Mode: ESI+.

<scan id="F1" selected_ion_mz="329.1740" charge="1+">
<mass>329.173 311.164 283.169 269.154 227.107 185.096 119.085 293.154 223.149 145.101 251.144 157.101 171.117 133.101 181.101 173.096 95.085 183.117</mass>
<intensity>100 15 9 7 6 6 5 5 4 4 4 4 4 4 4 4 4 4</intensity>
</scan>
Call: The ion is C20H25O4+. Confidence 0.95. RT = 485 s.
Peak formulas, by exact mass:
m/z 95.085 C7H11+
m/z 119.085 C9H11+
m/z 133.101 C10H13+
m/z 145.101 C11H13+
m/z 157.101 C12H13+
m/z 171.117 C13H15+
m/z 173.096 C12H13O+
m/z 181.101 C14H13+
m/z 183.117 C14H15+
m/z 185.096 C13H13O+
m/z 223.149 C17H19+
m/z 227.107 C15H15O2+
m/z 269.154 C18H21O2+ (loss of C2H4O2)
m/z 283.169 C19H23O2+ (loss of CH2O2)
m/z 293.154 C20H21O2+ (loss of 2 H2O)
m/z 311.164 C20H23O3+ (loss of H2O)
m/z 329.173 C20H25O4+ (precursor)

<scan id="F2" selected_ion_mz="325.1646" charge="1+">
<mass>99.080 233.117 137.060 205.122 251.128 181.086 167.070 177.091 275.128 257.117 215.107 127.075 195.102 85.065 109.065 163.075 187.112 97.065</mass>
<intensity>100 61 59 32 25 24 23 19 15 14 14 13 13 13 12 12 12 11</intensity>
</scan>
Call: Likely formula C17H24O6 ([M+H]+, ion C17H25O6+). Confidence 0.85. RT = 487 s.
Peak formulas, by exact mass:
m/z 85.065 C5H9O+
m/z 97.065 C6H9O+
m/z 99.080 C6H11O+
m/z 109.065 C7H9O+
m/z 127.075 C7H11O2+
m/z 137.060 C8H9O2+
m/z 163.075 C10H11O2+
m/z 167.070 C9H11O3+
m/z 177.091 C11H13O2+
m/z 181.086 C10H13O3+
m/z 187.112 C13H15O+
m/z 195.102 C11H15O3+
m/z 205.122 C13H17O2+
m/z 215.107 C14H15O2+
m/z 233.117 C14H17O3+ (loss of C3H8O3)
m/z 251.128 C14H19O4+ (loss of C3H6O2)
m/z 257.117 C16H17O3+ (loss of CH8O3)
m/z 275.128 C16H19O4+ (loss of CH6O2)

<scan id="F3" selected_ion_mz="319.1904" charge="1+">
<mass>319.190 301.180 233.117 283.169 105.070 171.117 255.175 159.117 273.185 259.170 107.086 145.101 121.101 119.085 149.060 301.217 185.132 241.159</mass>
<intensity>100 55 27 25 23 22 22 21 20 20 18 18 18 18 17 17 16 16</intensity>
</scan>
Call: The ion is C19H27O4+. Confidence 0.99. RT = 488 s.
Peak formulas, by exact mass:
m/z 105.070 C8H9+
m/z 107.086 C8H11+
m/z 119.085 C9H11+
m/z 121.101 C9H13+
m/z 145.101 C11H13+
m/z 149.060 C9H9O2+
m/z 159.117 C12H15+
m/z 171.117 C13H15+
m/z 185.132 C14H17+
m/z 233.117 C14H17O3+ (loss of C5H10O)
m/z 241.159 C17H21O+ (loss of C2H6O3)
m/z 255.175 C18H23O+ (loss of CH2O2 + H2O)
m/z 259.170 C17H23O2+ (loss of C2H4O2)
m/z 273.185 C18H25O2+ (loss of CH2O2)
m/z 283.169 C19H23O2+ (loss of 2 H2O)
m/z 301.180 C19H25O3+ (loss of H2O)
m/z 319.190 C19H27O4+ (precursor)

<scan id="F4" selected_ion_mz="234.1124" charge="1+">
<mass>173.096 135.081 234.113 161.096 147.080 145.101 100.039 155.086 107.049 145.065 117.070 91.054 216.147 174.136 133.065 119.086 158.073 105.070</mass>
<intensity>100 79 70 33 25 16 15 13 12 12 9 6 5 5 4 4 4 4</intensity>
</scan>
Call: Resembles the [M+H]+ spectrum of Metaxalone (Cc1cc(C)cc(OCC2CNC(=O)O2)c1, m/z 222.1125); the precursor differs by +C. Formula C13H15NO3, [M+H]+. The scaffold is a hypothesis. RT = 490 s.
Peak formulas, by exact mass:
m/z 91.054 C7H7+
m/z 100.039 C4H6NO2+
m/z 105.070 C8H9+
m/z 107.049 C7H7O+
m/z 117.070 C9H9+
m/z 119.086 C9H11+
m/z 135.081 C9H11O+ (loss of C4H5NO2)
m/z 145.065 C10H9O+ (loss of C3H7NO2)
m/z 145.101 C11H13+ (loss of C2H3NO3)
m/z 147.080 C10H11O+ (loss of C3H5NO2)
m/z 155.086 C12H11+ (loss of CH5NO3)
m/z 161.096 C11H13O+ (loss of C2H3NO2)
m/z 173.096 C12H13O+ (loss of CH3NO2)
m/z 234.113 C13H16NO3+ (precursor)

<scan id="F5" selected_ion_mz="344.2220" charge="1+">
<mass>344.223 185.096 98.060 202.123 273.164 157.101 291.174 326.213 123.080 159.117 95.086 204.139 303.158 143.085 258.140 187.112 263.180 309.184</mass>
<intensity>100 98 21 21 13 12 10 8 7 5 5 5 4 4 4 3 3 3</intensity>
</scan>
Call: The ion is C21H30NO3+. Confidence 1.00. RT = 490 s.
Peak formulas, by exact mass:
m/z 95.086 C7H11+
m/z 98.060 C5H8NO+
m/z 123.080 C8H11O+
m/z 143.085 C11H11+
m/z 157.101 C12H13+
m/z 159.117 C12H15+
m/z 185.096 C13H13O+
m/z 202.123 C13H16NO+
m/z 204.139 C13H18NO+
m/z 273.164 C21H21+ (loss of H9NO3)
m/z 291.174 C21H23O+ (loss of 2 H2O + NH3)
m/z 326.213 C21H28NO2+ (loss of H2O)
m/z 344.223 C21H30NO3+ (precursor)

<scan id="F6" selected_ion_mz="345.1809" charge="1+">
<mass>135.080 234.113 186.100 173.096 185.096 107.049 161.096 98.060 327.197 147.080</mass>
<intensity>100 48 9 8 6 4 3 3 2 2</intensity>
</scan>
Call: The ion is C19H25N2O4+. Confidence 0.97. RT = 491 s.
Peak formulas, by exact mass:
m/z 107.049 C7H7O+
m/z 135.080 C9H11O+
m/z 173.096 C12H13O+
m/z 185.096 C13H13O+
m/z 234.113 C13H16NO3+

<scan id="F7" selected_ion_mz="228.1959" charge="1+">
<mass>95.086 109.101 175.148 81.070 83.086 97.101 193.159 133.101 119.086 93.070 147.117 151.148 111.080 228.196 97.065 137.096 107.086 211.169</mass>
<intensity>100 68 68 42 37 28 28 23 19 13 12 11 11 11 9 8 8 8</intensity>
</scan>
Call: The ion is C13H26NO2+. Class: Fatty Acyls. Confidence 1.00. RT = 492 s.
Peak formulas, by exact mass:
m/z 81.070 C6H9+
m/z 83.086 C6H11+
m/z 93.070 C7H9+
m/z 95.086 C7H11+
m/z 97.065 C6H9O+
m/z 97.101 C7H13+
m/z 107.086 C8H11+
m/z 109.101 C8H13+
m/z 111.080 C7H11O+
m/z 119.086 C9H11+
m/z 133.101 C10H13+ (loss of C3H13NO2)
m/z 147.117 C11H15+ (loss of C2H11NO2)
m/z 151.148 C11H19+ (loss of C2H7NO2)
m/z 175.148 C13H19+ (loss of 2 H2O + NH3)
m/z 193.159 C13H21O+ (loss of H2O + NH3)
m/z 211.169 C13H23O2+ (loss of NH3)
m/z 228.196 C13H26NO2+ (precursor)

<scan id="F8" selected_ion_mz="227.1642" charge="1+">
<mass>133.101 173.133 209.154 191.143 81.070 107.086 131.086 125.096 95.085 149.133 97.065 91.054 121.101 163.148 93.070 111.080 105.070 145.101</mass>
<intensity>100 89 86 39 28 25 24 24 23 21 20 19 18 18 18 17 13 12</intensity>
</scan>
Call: The ion is C13H23O3+. Confidence 1.00. RT = 492 s.
Peak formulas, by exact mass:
m/z 81.070 C6H9+
m/z 91.054 C7H7+
m/z 93.070 C7H9+
m/z 95.085 C7H11+
m/z 97.065 C6H9O+
m/z 105.070 C8H9+
m/z 107.086 C8H11+
m/z 111.080 C7H11O+
m/z 121.101 C9H13+
m/z 125.096 C8H13O+
m/z 131.086 C10H11+ (loss of C3H12O3)
m/z 133.101 C10H13+ (loss of C3H10O3)
m/z 145.101 C11H13+ (loss of C2H10O3)
m/z 149.133 C11H17+ (loss of C2H6O3)
m/z 163.148 C12H19+ (loss of CH2O2 + H2O)
m/z 173.133 C13H17+ (loss of 3 H2O)
m/z 191.143 C13H19O+ (loss of 2 H2O)
m/z 209.154 C13H21O2+ (loss of H2O)

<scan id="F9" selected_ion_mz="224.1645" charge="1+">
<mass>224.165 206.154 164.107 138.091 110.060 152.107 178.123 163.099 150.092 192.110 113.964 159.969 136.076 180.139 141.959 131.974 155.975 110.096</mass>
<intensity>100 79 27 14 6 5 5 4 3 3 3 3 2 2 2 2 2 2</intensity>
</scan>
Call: Likely formula C13H21NO2 ([M+H]+, ion C13H22NO2+). Confidence 0.86. RT = 493 s.
Peak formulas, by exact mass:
m/z 110.060 C6H8NO+
m/z 138.091 C8H12NO+ (loss of C5H10O)
m/z 150.092 C9H12NO+ (loss of C4H10O)
m/z 152.107 C9H14NO+ (loss of C4H8O)
m/z 164.107 C10H14NO+ (loss of C3H8O)
m/z 178.123 C11H16NO+ (loss of C2H6O)
m/z 206.154 C13H20NO+ (loss of H2O)
m/z 224.165 C13H22NO2+ (precursor)

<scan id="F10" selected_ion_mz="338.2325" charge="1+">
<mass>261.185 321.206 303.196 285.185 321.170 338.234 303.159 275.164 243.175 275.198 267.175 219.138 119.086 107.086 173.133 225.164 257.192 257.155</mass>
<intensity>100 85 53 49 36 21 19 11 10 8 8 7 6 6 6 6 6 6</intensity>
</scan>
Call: Likely formula C19H28O4 ([M+NH4]+, ion C19H32NO4+). Confidence 0.99. RT = 494 s.
Peak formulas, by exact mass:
m/z 107.086 C8H11+
m/z 119.086 C9H11+
m/z 173.133 C13H17+
m/z 219.138 C14H19O2+
m/z 225.164 C17H21+
m/z 243.175 C17H23O+ (loss of C2H9NO3)
m/z 261.185 C17H25O2+ (loss of C2H7NO2)
m/z 267.175 C19H23O+ (loss of H9NO3)
m/z 275.164 C17H23O3+ (loss of C2H9NO)
m/z 285.185 C19H25O2+ (loss of 2 H2O + NH3)
m/z 303.196 C19H27O3+ (loss of H2O + NH3)
m/z 321.206 C19H29O4+ (loss of NH3)
m/z 338.234 C19H32NO4+ (precursor)

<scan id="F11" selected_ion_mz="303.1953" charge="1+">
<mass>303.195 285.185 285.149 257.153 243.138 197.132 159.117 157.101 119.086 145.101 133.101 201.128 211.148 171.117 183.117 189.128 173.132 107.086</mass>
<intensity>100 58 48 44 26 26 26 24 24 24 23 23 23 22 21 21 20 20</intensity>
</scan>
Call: The ion is C19H27O3+. Confidence 1.00. Possibly an in-source product of F10. RT = 495 s.
Peak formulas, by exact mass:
m/z 107.086 C8H11+
m/z 119.086 C9H11+
m/z 133.101 C10H13+
m/z 145.101 C11H13+
m/z 157.101 C12H13+
m/z 159.117 C12H15+
m/z 171.117 C13H15+
m/z 173.132 C13H17+
m/z 183.117 C14H15+
m/z 189.128 C13H17O+
m/z 197.132 C15H17+
m/z 201.128 C14H17O+
m/z 211.148 C16H19+ (loss of C3H8O3)
m/z 243.138 C16H19O2+ (loss of C3H8O)
m/z 257.153 C17H21O2+ (loss of C2H6O)
m/z 285.185 C19H25O2+ (loss of H2O)
m/z 303.195 C19H27O3+ (precursor)

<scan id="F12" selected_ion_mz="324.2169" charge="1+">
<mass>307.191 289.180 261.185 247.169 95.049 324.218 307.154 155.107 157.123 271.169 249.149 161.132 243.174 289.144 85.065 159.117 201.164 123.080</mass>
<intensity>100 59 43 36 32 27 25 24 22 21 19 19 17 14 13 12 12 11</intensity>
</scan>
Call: Likely formula C18H26O4 ([M+NH4]+, ion C18H30NO4+). Confidence 0.96. RT = 496 s.
Peak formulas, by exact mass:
m/z 85.065 C5H9O+
m/z 95.049 C6H7O+
m/z 123.080 C8H11O+
m/z 155.107 C9H15O2+
m/z 157.123 C9H17O2+
m/z 159.117 C12H15+
m/z 161.132 C12H17+
m/z 201.164 C15H21+
m/z 243.174 C17H23O+ (loss of CH7NO3)
m/z 247.169 C16H23O2+ (loss of C2H7NO2)
m/z 249.149 C15H21O3+ (loss of C3H9NO)
m/z 261.185 C17H25O2+ (loss of CH5NO2)
m/z 271.169 C18H23O2+ (loss of 2 H2O + NH3)
m/z 289.180 C18H25O3+ (loss of H2O + NH3)
m/z 307.191 C18H27O4+ (loss of NH3)
m/z 324.218 C18H30NO4+ (precursor)

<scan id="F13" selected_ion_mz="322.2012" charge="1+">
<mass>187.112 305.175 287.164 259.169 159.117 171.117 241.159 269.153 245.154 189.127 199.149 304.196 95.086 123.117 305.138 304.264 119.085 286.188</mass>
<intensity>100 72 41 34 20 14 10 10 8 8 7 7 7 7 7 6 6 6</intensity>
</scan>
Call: Likely formula C18H24O4 ([M+NH4]+, ion C18H28NO4+). Confidence 0.96. RT = 498 s.
Candidates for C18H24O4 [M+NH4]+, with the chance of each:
C=C1CCC(C2CC(=O)OC2=O)C(=O)CCC2C1CC2(C)C (0.14)
not listed (0.86)
Peak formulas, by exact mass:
m/z 95.086 C7H11+
m/z 119.085 C9H11+
m/z 123.117 C9H15+
m/z 159.117 C12H15+
m/z 171.117 C13H15+
m/z 187.112 C13H15O+
m/z 189.127 C13H17O+
m/z 241.159 C17H21O+ (loss of CH7NO3)
m/z 245.154 C16H21O2+ (loss of C2H7NO2)
m/z 259.169 C17H23O2+ (loss of CH5NO2)
m/z 269.153 C18H21O2+ (loss of 2 H2O + NH3)
m/z 287.164 C18H23O3+ (loss of H2O + NH3)
m/z 305.175 C18H25O4+ (loss of NH3)

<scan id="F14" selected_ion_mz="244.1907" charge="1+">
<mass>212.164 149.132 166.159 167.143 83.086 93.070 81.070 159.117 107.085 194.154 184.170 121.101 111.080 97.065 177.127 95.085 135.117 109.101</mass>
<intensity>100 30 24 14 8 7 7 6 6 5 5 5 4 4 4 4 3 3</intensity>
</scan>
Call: The ion is C13H26NO3+. Confidence 1.00. RT = 498 s.
Peak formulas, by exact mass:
m/z 81.070 C6H9+
m/z 83.086 C6H11+
m/z 93.070 C7H9+
m/z 97.065 C6H9O+
m/z 107.085 C8H11+
m/z 111.080 C7H11O+
m/z 121.101 C9H13+
m/z 149.132 C11H17+ (loss of C2H9NO3)
m/z 159.117 C12H15+ (loss of CH11NO3)
m/z 166.159 C11H20N+ (loss of C2H6O3)
m/z 167.143 C11H19O+ (loss of C2H7NO2)
m/z 184.170 C11H22NO+ (loss of C2H4O2)
m/z 194.154 C12H20NO+ (loss of CH6O2)
m/z 212.164 C12H22NO2+ (loss of CH4O)

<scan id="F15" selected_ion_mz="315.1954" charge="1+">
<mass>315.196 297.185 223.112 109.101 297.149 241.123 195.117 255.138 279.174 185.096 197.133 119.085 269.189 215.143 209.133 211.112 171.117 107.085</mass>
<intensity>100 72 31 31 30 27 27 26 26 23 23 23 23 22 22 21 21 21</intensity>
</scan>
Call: The ion is C20H27O3+. Confidence 1.00. RT = 499 s.
Peak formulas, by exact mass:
m/z 107.085 C8H11+
m/z 109.101 C8H13+
m/z 119.085 C9H11+
m/z 171.117 C13H15+
m/z 185.096 C13H13O+
m/z 195.117 C15H15+
m/z 197.133 C15H17+
m/z 209.133 C16H17+
m/z 211.112 C15H15O+
m/z 215.143 C15H19O+
m/z 241.123 C16H17O2+ (loss of C4H10O)
m/z 255.138 C17H19O2+ (loss of C3H8O)
m/z 269.189 C19H25O+ (loss of CH2O2)
m/z 279.174 C20H23O+ (loss of 2 H2O)
m/z 297.185 C20H25O2+ (loss of H2O)
m/z 315.196 C20H27O3+ (precursor)

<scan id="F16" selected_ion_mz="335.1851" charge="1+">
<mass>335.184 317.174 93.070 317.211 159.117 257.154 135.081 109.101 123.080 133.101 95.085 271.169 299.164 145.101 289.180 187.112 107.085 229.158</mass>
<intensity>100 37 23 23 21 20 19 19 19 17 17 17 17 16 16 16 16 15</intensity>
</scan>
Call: The ion is C19H27O5+. Confidence 1.00. RT = 499 s.
Peak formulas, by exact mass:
m/z 93.070 C7H9+
m/z 95.085 C7H11+
m/z 107.085 C8H11+
m/z 109.101 C8H13+
m/z 123.080 C8H11O+
m/z 133.101 C10H13+
m/z 135.081 C9H11O+
m/z 145.101 C11H13+
m/z 159.117 C12H15+
m/z 187.112 C13H15O+
m/z 229.158 C16H21O+
m/z 257.154 C17H21O2+ (loss of C2H6O3)
m/z 271.169 C18H23O2+ (loss of CH2O2 + H2O)
m/z 289.180 C18H25O3+ (loss of CH2O2)
m/z 299.164 C19H23O3+ (loss of 2 H2O)
m/z 317.174 C19H25O4+ (loss of H2O)
m/z 335.184 C19H27O5+ (precursor)

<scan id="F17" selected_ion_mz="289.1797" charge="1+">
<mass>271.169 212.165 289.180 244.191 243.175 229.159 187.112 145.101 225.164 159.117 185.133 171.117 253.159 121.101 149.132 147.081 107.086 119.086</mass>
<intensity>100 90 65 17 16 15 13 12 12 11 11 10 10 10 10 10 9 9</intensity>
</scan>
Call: The ion is C18H25O3+. Confidence 0.99. RT = 500 s.
Peak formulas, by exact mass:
m/z 107.086 C8H11+
m/z 119.086 C9H11+
m/z 121.101 C9H13+
m/z 145.101 C11H13+
m/z 147.081 C10H11O+
m/z 149.132 C11H17+
m/z 159.117 C12H15+
m/z 171.117 C13H15+
m/z 185.133 C14H17+
m/z 187.112 C13H15O+
m/z 225.164 C17H21+ (loss of CH2O2 + H2O)
m/z 229.159 C16H21O+ (loss of C2H4O2)
m/z 243.175 C17H23O+ (loss of CH2O2)
m/z 253.159 C18H21O+ (loss of 2 H2O)
m/z 271.169 C18H23O2+ (loss of H2O)
m/z 289.180 C18H25O3+ (precursor)

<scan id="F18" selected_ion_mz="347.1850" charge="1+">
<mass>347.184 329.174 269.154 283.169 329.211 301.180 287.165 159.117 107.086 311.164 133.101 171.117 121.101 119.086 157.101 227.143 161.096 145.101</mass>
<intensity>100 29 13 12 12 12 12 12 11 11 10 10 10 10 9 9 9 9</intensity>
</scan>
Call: The ion is C20H27O5+. Confidence 1.00. RT = 500 s.
Peak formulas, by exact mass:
m/z 107.086 C8H11+
m/z 119.086 C9H11+
m/z 121.101 C9H13+
m/z 133.101 C10H13+
m/z 145.101 C11H13+
m/z 157.101 C12H13+
m/z 159.117 C12H15+
m/z 161.096 C11H13O+
m/z 171.117 C13H15+
m/z 227.143 C16H19O+
m/z 269.154 C18H21O2+ (loss of C2H6O3)
m/z 283.169 C19H23O2+ (loss of CH2O2 + H2O)
m/z 287.165 C18H23O3+ (loss of C2H4O2)
m/z 301.180 C19H25O3+ (loss of CH2O2)
m/z 311.164 C20H23O3+ (loss of 2 H2O)
m/z 329.174 C20H25O4+ (loss of H2O)
m/z 347.184 C20H27O5+ (precursor)

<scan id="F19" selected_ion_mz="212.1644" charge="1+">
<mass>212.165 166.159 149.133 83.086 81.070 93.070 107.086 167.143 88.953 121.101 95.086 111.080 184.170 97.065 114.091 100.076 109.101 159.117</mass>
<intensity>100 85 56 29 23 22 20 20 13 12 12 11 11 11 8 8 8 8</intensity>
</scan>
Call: The ion is C12H22NO2+. Confidence 1.00. RT = 501 s.
Peak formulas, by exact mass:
m/z 81.070 C6H9+
m/z 83.086 C6H11+
m/z 93.070 C7H9+
m/z 95.086 C7H11+
m/z 97.065 C6H9O+
m/z 100.076 C5H10NO+
m/z 107.086 C8H11+
m/z 109.101 C8H13+
m/z 111.080 C7H11O+
m/z 114.091 C6H12NO+ (loss of C6H10O)
m/z 121.101 C9H13+ (loss of C3H9NO2)
m/z 149.133 C11H17+ (loss of CH5NO2)
m/z 159.117 C12H15+ (loss of 2 H2O + NH3)
m/z 166.159 C11H20N+ (loss of CH2O2)
m/z 167.143 C11H19O+ (loss of CH3NO)
m/z 184.170 C11H22NO+ (loss of CO)
m/z 212.165 C12H22NO2+ (precursor)

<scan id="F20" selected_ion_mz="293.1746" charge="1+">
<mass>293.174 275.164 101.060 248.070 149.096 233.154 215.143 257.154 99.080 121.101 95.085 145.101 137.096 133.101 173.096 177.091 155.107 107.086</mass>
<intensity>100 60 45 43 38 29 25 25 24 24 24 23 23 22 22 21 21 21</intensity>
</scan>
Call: The ion is C17H25O4+. Confidence 0.99. RT = 501 s.
Peak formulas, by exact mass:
m/z 95.085 C7H11+
m/z 99.080 C6H11O+
m/z 101.060 C5H9O2+
m/z 107.086 C8H11+
m/z 121.101 C9H13+
m/z 133.101 C10H13+
m/z 137.096 C9H13O+
m/z 145.101 C11H13+
m/z 149.096 C10H13O+
m/z 155.107 C9H15O2+
m/z 173.096 C12H13O+
m/z 177.091 C11H13O2+
m/z 215.143 C15H19O+ (loss of C2H6O3)
m/z 233.154 C15H21O2+ (loss of C2H4O2)
m/z 257.154 C17H21O2+ (loss of 2 H2O)
m/z 275.164 C17H23O3+ (loss of H2O)
m/z 293.174 C17H25O4+ (precursor)

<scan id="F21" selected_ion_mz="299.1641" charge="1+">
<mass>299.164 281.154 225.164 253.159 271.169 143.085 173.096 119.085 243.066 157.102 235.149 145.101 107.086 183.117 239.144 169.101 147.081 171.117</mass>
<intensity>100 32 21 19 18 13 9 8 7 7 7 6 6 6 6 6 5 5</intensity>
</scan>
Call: The ion is C19H23O3+. Confidence 1.00. RT = 502 s.
Peak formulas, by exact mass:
m/z 107.086 C8H11+
m/z 119.085 C9H11+
m/z 143.085 C11H11+
m/z 145.101 C11H13+
m/z 147.081 C10H11O+
m/z 157.102 C12H13+
m/z 169.101 C13H13+
m/z 171.117 C13H15+
m/z 173.096 C12H13O+
m/z 183.117 C14H15+
m/z 225.164 C17H21+ (loss of C2H2O3)
m/z 235.149 C18H19+ (loss of CH2O2 + H2O)
m/z 239.144 C17H19O+ (loss of C2H4O2)
m/z 253.159 C18H21O+ (loss of CH2O2)
m/z 271.169 C18H23O2+ (loss of CO)
m/z 281.154 C19H21O2+ (loss of H2O)
m/z 299.164 C19H23O3+ (precursor)

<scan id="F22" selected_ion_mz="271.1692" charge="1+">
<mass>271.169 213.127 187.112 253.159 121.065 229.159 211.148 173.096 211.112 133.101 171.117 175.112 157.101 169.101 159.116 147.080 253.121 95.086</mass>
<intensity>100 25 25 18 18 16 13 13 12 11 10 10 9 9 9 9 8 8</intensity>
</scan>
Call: The ion is C18H23O2+. Confidence 1.00. RT = 503 s.
Peak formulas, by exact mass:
m/z 95.086 C7H11+
m/z 121.065 C8H9O+
m/z 133.101 C10H13+
m/z 147.080 C10H11O+
m/z 157.101 C12H13+
m/z 159.116 C12H15+
m/z 169.101 C13H13+
m/z 171.117 C13H15+
m/z 173.096 C12H13O+ (loss of C6H10O)
m/z 175.112 C12H15O+ (loss of C6H8O)
m/z 187.112 C13H15O+ (loss of C5H8O)
m/z 211.112 C15H15O+ (loss of C3H8O)
m/z 211.148 C16H19+ (loss of C2H4O2)
m/z 213.127 C15H17O+ (loss of C3H6O)
m/z 229.159 C16H21O+ (loss of C2H2O)
m/z 253.159 C18H21O+ (loss of H2O)
m/z 271.169 C18H23O2+ (precursor)

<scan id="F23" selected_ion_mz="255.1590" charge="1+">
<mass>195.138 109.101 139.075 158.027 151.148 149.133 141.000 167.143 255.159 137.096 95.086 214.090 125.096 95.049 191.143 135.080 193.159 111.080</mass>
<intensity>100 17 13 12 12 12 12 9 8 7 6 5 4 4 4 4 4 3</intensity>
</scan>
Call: Likely formula C14H22O4 ([M+H]+, ion C14H23O4+). Confidence 0.90. RT = 508 s.
Peak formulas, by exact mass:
m/z 95.049 C6H7O+
m/z 95.086 C7H11+
m/z 109.101 C8H13+
m/z 125.096 C8H13O+
m/z 135.080 C9H11O+
m/z 137.096 C9H13O+
m/z 139.075 C8H11O2+
m/z 149.133 C11H17+
m/z 151.148 C11H19+
m/z 167.143 C11H19O+ (loss of C3H4O3)
m/z 191.143 C13H19O+ (loss of CH2O2 + H2O)
m/z 195.138 C12H19O2+ (loss of C2H4O2)
m/z 255.159 C14H23O4+ (precursor)

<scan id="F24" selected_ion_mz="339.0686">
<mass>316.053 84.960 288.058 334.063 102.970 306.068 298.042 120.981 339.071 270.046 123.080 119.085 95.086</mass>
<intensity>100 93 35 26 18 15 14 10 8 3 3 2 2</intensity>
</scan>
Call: Not annotated. RT = 508 s

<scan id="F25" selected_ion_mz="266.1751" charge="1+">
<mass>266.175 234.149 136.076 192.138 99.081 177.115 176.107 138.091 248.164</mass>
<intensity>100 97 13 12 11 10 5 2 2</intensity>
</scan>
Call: The ion is C15H24NO3+. Confidence 1.00. RT = 511 s.
Peak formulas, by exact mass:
m/z 99.081 C6H11O+
m/z 136.076 C8H10NO+
m/z 176.107 C11H14NO+ (loss of C4H10O2)
m/z 192.138 C12H18NO+ (loss of C3H6O2)
m/z 234.149 C14H20NO2+ (loss of CH4O)
m/z 266.175 C15H24NO3+ (precursor)

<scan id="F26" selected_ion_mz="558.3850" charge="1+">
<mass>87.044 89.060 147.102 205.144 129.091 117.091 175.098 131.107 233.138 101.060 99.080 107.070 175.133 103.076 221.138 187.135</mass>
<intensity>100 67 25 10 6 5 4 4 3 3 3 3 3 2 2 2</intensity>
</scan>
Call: Likely formula C26H52O11 ([M+NH4]+, ion C26H56NO11+). Confidence 0.98. RT = 514 s.
Peak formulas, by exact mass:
m/z 87.044 C4H7O2+
m/z 89.060 C4H9O2+
m/z 117.091 C6H13O2+
m/z 129.091 C7H13O2+
m/z 147.102 C7H15O3+
m/z 205.144 C10H21O4+

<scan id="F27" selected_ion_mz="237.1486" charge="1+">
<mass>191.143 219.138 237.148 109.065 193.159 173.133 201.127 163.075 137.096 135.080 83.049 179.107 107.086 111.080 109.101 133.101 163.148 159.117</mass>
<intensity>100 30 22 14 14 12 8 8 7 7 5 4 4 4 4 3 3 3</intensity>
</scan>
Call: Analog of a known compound (CC(C(=O)O)=C1CCC2(C)CCC(O)C(C)C2C1=O); mass difference -30.0106, -CH2O. So [M+H]+ of C14H20O3. Treat the relationship as a lead only. RT = 518 s.
Peak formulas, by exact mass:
m/z 83.049 C5H7O+
m/z 107.086 C8H11+
m/z 109.065 C7H9O+
m/z 109.101 C8H13+
m/z 111.080 C7H11O+
m/z 133.101 C10H13+
m/z 137.096 C9H13O+
m/z 159.117 C12H15+ (loss of C2H6O3)
m/z 163.148 C12H19+ (loss of C2H2O3)
m/z 173.133 C13H17+ (loss of CH2O2 + H2O)
m/z 191.143 C13H19O+ (loss of CH2O2)
m/z 193.159 C13H21O+ (loss of CO2)
m/z 201.127 C14H17O+ (loss of 2 H2O)
m/z 219.138 C14H19O2+ (loss of H2O)
m/z 237.148 C14H21O3+ (precursor)

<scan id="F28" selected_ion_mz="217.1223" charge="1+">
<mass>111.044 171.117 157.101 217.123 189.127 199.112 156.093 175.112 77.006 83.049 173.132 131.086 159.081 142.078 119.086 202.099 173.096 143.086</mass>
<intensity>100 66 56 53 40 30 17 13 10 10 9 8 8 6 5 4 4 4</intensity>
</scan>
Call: The ion is C14H17O2+. Confidence 1.00. RT = 538 s.
Peak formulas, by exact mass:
m/z 83.049 C5H7O+
m/z 111.044 C6H7O2+
m/z 119.086 C9H11+ (loss of C5H6O2)
m/z 131.086 C10H11+ (loss of C4H6O2)
m/z 156.093 C12H12+•
m/z 157.101 C12H13+ (loss of C2H4O2)
m/z 159.081 C11H11O+ (loss of C3H6O)
m/z 171.117 C13H15+ (loss of CH2O2)
m/z 173.132 C13H17+ (loss of CO2)
m/z 175.112 C12H15O+ (loss of C2H2O)
m/z 189.127 C13H17O+ (loss of CO)
m/z 199.112 C14H15O+ (loss of H2O)
m/z 217.123 C14H17O2+ (precursor)

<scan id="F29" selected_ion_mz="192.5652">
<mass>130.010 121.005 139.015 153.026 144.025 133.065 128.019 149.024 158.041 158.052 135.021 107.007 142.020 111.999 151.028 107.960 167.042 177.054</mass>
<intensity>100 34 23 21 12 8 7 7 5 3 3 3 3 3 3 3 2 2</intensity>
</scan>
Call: Unassigned. RT = 539 s

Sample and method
Source given for the study: environmental samples
MS platform: Q Exactive
Study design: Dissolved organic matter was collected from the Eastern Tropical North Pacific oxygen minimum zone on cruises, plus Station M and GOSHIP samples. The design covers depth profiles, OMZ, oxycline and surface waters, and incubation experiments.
Extract: solid phase extraction (PPL), methanol
Method: C18 reverse phase, Q Exactive, positive ESI
Setting: oxycline
Material: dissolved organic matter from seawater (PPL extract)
Data set: Lab ETNP 2017 and 2018
Keywords: DOM, marine metabolomes
Accession: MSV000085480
